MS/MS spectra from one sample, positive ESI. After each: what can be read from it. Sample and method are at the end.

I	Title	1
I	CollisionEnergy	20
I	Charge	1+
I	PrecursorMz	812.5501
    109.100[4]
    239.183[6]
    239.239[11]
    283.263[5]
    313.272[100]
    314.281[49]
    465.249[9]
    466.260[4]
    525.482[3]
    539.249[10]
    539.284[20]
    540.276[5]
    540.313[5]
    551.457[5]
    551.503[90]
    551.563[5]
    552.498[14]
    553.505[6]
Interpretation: SQDG 16:0_16:0, C41H78O12S, [M+NH4]+; sulfoquinovosyldiacylglycerol by its class-specific fragments. Retention 231 s.
Annotated peaks: 553.505: C35H69O2S+; 552.498: C34H66NO4+; 551.503: C35H67O4+; 465.249: C22H41O8S+; 313.272: C19H37O3+; 283.263: C18H35O2+; 239.183: C15H27S+

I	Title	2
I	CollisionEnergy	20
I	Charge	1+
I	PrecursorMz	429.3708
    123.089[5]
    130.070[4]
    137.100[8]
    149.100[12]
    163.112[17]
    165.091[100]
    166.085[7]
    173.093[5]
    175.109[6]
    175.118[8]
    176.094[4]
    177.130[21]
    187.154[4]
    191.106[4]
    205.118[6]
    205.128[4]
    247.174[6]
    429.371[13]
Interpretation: Ion formula C29H49O2+; adduct and structure open. Retention 232 s.
Annotated peaks: 429.371: precursor; 165.091: C10H13O2+; 163.112: C11H15O+

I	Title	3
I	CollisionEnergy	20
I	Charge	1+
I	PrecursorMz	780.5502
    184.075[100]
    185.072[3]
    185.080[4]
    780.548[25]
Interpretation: Level 3: PC 36:5 | C44H78NO8P | [M+H]+. Retention 232 s.
Annotated peaks: 780.548: precursor; 184.075: C12H10NO+

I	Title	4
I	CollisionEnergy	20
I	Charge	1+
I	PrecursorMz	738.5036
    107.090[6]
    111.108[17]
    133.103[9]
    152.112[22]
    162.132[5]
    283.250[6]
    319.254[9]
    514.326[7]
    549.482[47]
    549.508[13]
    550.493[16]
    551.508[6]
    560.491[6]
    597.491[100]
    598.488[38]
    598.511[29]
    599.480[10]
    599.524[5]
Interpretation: PE 36:5, C41H72NO8P, [M+H]+; phosphatidylethanolamine by its class-specific fragments. Retention 232 s.
Annotated peaks: 599.480: C35H68O5P+; 597.491: C39H65O4+; 514.326: C27H49NO6P+

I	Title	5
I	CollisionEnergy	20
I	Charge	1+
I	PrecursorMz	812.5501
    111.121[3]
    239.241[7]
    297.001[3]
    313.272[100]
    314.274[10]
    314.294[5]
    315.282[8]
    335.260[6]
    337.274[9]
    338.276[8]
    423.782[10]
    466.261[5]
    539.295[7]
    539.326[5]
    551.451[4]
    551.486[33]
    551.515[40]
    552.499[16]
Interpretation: C41H78O12S, [M+NH4]+: SQDG 16:0_16:0 or an isomer (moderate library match). Branching and the place of the chain on the backbone are not determined. Belongs to sulfoquinovosyldiacylglycerol. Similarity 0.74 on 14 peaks. Retention 232 s.
Annotated peaks: 552.499: C34H66NO4+; 337.274: C21H37O3+; 313.272: C19H37O3+

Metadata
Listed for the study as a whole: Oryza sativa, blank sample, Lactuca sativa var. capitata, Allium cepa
Mass spectrometer: Waters Xevo G2 Q-Tof
This injection: organism: Ananas comosus; tissue: vegetative shoot apex, leaf
Study: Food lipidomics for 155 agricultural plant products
